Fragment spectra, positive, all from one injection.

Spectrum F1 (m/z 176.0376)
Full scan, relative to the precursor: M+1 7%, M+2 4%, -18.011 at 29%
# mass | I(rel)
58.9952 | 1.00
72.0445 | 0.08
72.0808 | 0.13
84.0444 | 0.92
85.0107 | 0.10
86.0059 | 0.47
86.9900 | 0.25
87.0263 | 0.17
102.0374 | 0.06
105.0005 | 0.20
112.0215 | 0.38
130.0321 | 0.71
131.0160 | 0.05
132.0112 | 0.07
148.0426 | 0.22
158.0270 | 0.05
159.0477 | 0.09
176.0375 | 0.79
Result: Ion formula C6H10NO3S+; adduct and structure open. Eluted at 198 s. Energy setting: 57.
Ranked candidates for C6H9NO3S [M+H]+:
2-acetyl-1,3-thiazolidine-4-carboxylic acid, CC(=O)C1NC(C(=O)O)CS1 (0.27)
O=CCC1NC(C(=O)O)CS1 (in silico) (0.03)
none of these (0.70)
Assigned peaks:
58.9952: C2H3S+
72.0445: C3H6NO+
72.0808: C4H10N+
84.0444: C4H6NO+
85.0107: C4H5S+
86.0059: C3H4NS+
86.9900: C3H3OS+
87.0263: C4H7S+
102.0374: C4H8NS+
105.0005: C3H5O2S+
112.0215: C5H6NS+
130.0321: C5H8NOS+
131.0160: C5H7O2S+
132.0112: C4H6NO2S+
148.0426: C5H10NO2S+
158.0270: C6H8NO2S+
176.0375: C6H10NO3S+ precursor

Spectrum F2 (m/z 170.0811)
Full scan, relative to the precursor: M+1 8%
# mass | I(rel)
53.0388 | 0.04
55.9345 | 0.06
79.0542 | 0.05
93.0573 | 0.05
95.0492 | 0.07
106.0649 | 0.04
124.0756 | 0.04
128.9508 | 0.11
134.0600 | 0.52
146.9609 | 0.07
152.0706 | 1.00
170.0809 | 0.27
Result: Level 2: pyridoxine | C8H11NO3 | [M+H]+ | Cc1ncc(CO)c(CO)c1O. Belongs to Organoheterocyclic compounds / Pyridines and derivatives. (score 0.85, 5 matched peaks). Eluted at 201 s. Energy setting: 57.
Assigned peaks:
79.0542: C6H7+
95.0492: C6H7O+
106.0649: C7H8N+
124.0756: C7H10NO+
134.0600: C8H8NO+
152.0706: C8H10NO2+
170.0809: C8H12NO3+ precursor

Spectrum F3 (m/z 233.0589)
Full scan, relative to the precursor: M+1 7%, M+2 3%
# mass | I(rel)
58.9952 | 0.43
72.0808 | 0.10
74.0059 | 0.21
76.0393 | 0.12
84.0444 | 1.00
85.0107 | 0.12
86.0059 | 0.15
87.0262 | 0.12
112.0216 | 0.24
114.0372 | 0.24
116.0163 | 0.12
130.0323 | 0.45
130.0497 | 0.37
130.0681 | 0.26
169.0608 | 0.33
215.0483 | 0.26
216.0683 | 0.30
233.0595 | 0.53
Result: Tentative composition C8H13N2O4S+. Likely class: Carboxylic acids and derivatives. Eluted at 200 s. Energy setting: 57.
Assigned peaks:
58.9952: C2H3S+
72.0808: C4H10N+
74.0059: C2H4NS+
76.0393: C2H6NO2+
84.0444: C4H6NO+
85.0107: C4H5S+
86.0059: C3H4NS+
87.0262: C4H7S+
112.0216: C5H6NS+
114.0372: C5H8NS+
116.0163: C4H6NOS+
130.0323: C5H8NOS+
130.0497: C5H8NO3+
130.0681: C6H12NS+
169.0608: C7H9N2O3+
215.0483: C8H11N2O3S+
233.0595: C8H13N2O4S+ precursor

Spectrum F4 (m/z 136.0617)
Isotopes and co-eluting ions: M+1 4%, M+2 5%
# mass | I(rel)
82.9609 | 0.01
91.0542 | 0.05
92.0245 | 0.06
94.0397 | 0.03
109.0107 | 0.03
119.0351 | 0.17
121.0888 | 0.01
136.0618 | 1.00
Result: Ion formula C5H6N5+; adduct and structure open. Likely class: Imidazopyrimidines. Eluted at 201 s. Energy setting: 57.
Assigned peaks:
92.0245: C4H2N3+
94.0397: C4H4N3+
119.0351: C5H3N4+
136.0618: C5H6N5+ precursor

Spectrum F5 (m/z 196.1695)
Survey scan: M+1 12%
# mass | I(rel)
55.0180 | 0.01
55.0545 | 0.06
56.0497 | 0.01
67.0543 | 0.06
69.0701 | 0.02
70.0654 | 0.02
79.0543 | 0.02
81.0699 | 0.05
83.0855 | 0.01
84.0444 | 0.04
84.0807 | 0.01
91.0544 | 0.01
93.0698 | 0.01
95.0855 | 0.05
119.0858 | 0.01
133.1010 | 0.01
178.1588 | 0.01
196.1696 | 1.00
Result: Ion C12H22NO+, likely [M+H]+ of C12H21NO; structure open. Eluted at 197 s. Energy setting: 57.
Ranked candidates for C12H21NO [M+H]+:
5-[(E)-oct-1-enyl]pyrrolidin-2-one, CCCCCCC=CC1CCC(=O)N1 (0.16)
none of these (0.84)
Assigned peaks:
55.0180: C3H3O+
55.0545: C4H7+
56.0497: C3H6N+
67.0543: C5H7+
69.0701: C5H9+
70.0654: C4H8N+
79.0543: C6H7+
81.0699: C6H9+
83.0855: C6H11+
84.0444: C4H6NO+
84.0807: C5H10N+
91.0544: C7H7+
93.0698: C7H9+
95.0855: C7H11+
119.0858: C9H11+
133.1010: C10H13+
178.1588: C12H20N+
196.1696: C12H22NO+ precursor

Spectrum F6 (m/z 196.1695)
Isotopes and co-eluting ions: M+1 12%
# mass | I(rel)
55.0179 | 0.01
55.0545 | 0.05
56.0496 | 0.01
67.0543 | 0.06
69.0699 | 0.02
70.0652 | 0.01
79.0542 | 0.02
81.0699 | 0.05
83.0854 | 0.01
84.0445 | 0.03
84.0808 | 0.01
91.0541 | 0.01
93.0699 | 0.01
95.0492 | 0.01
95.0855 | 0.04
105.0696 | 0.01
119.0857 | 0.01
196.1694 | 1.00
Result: Ion formula C12H22NO+; adduct and structure open. Eluted at 202 s. Energy setting: 57.
Assigned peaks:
55.0179: C3H3O+
55.0545: C4H7+
56.0496: C3H6N+
67.0543: C5H7+
69.0699: C5H9+
70.0652: C4H8N+
79.0542: C6H7+
81.0699: C6H9+
83.0854: C6H11+
84.0445: C4H6NO+
84.0808: C5H10N+
91.0541: C7H7+
93.0699: C7H9+
95.0492: C6H7O+
95.0855: C7H11+
105.0696: C8H9+
119.0857: C9H11+
196.1694: C12H22NO+ precursor

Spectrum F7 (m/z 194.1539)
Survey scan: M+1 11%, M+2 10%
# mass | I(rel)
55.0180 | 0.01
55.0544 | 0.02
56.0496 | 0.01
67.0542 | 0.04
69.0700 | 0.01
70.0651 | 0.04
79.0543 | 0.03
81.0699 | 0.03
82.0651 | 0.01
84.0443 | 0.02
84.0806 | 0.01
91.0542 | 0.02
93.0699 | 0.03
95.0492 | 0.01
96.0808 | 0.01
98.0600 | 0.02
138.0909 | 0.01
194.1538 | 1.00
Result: Ion C12H20NO+, likely [M+H]+ of C12H19NO; structure open. Eluted at 197 s. Energy setting: 57.
Ranked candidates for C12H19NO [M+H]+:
1-azatricyclo[7.3.1.05,13]tridecan-2-one, O=C1CCC2CCCC3CCCN1C32 (0.15)
4-methyl-9-azatricyclo[7.3.0.03,5]dodecan-8-one, CC1C2CCC(=O)N3CCCC3CC12 (0.06)
C=CCC1CCCC(=O)N2CCCC12 (0.05)
none of these (0.74)
Assigned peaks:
55.0180: C3H3O+
55.0544: C4H7+
56.0496: C3H6N+
67.0542: C5H7+
69.0700: C5H9+
70.0651: C4H8N+
79.0543: C6H7+
81.0699: C6H9+
82.0651: C5H8N+
84.0443: C4H6NO+
84.0806: C5H10N+
91.0542: C7H7+
93.0699: C7H9+
95.0492: C6H7O+
96.0808: C6H10N+
98.0600: C5H8NO+
138.0909: C8H12NO+
194.1538: C12H20NO+ precursor

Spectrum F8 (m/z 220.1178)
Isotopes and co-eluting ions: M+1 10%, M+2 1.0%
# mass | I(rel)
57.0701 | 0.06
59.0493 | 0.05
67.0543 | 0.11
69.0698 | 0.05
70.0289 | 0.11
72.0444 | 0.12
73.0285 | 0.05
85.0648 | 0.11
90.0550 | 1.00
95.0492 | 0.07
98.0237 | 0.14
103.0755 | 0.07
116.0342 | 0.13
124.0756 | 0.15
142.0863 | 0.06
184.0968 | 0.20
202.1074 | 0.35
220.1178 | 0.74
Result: Putatively pantothenic acid (C9H17NO5, [M+H]+): CC(C)(CO)C(O)C(=O)NCCC(=O)O. Class: Organic oxygen compounds / Organooxygen compounds. Eluted at 200 s. Energy setting: 57.
Assigned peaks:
57.0701: C4H9+
59.0493: C3H7O+
67.0543: C5H7+
69.0698: C5H9+
70.0289: C3H4NO+
72.0444: C3H6NO+
73.0285: C3H5O2+
85.0648: C5H9O+
90.0550: C3H8NO2+
95.0492: C6H7O+
98.0237: C4H4NO2+
103.0755: C5H11O2+
116.0342: C4H6NO3+
124.0756: C7H10NO+
142.0863: C7H12NO2+
184.0968: C9H14NO3+
202.1074: C9H16NO4+
220.1178: C9H18NO5+ precursor

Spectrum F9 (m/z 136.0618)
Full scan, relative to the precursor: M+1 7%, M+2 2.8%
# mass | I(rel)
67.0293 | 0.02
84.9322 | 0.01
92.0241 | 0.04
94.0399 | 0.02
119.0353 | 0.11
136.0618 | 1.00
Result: Ion C5H6N5+; neutral C5H5N5, RDBE 6; structure open. Eluted at 196 s. Energy setting: 57.
Assigned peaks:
67.0293: C3H3N2+
92.0241: C4H2N3+
94.0399: C4H4N3+
119.0353: C5H3N4+
136.0618: C5H6N5+ precursor

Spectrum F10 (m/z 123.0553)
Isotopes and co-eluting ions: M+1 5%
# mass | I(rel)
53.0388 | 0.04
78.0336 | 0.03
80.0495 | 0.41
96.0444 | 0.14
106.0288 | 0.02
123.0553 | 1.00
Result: Neutral formula C6H6N2O ([M+H]+); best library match Nicotinamide, SMILES N=C(O)c1cccnc1. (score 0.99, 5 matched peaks). Eluted at 197 s. Energy setting: 57.
Assigned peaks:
53.0388: C4H5+
78.0336: C5H4N+
80.0495: C5H6N+
96.0444: C5H6NO+
106.0288: C6H4NO+
123.0553: C6H7N2O+ precursor

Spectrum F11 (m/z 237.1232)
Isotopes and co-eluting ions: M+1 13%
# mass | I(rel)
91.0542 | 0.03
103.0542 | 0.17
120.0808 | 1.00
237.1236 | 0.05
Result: Ion C12H17N2O3+, likely [M+H]+ of C12H16N2O3; structure open. Likely class: Carboxylic acids and derivatives. Eluted at 201 s. Energy setting: 57.
Ranked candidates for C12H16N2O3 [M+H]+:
2-(ethylcarbamoylamino)-3-phenylpropanoic acid, CCNC(=O)NC(Cc1ccccc1)C(=O)O (0.14)
Ala-phe, CC(N)C(=O)NC(Cc1ccccc1)C(=O)O (0.11)
beta-Ala-Phe, NCCC(=O)NC(Cc1ccccc1)C(=O)O (0.05)
none of these (0.70)
Assigned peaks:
103.0542: C8H7+
120.0808: C8H10N+
237.1236: C12H17N2O3+ precursor

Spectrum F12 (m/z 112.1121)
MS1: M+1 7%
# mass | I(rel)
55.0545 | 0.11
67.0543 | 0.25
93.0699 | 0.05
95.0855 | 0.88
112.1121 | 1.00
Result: Ion formula C7H14N+; adduct and structure open. Eluted at 199 s. Energy setting: 57.
Assigned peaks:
55.0545: C4H7+
67.0543: C5H7+
95.0855: C7H11+
112.1121: C7H14N+ precursor

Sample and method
Sample origin: Homo sapiens
Acquired on: Thermo Q Exactive HF hybrid Orbitrap
Study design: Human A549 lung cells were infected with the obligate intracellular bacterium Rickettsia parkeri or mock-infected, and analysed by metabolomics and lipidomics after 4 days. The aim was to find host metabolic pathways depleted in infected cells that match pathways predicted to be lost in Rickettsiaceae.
This injection: material: A549 cells; time: 4 days; treatment: mock infection (DMEM only); strain: A549; genotype: Human
Dataset: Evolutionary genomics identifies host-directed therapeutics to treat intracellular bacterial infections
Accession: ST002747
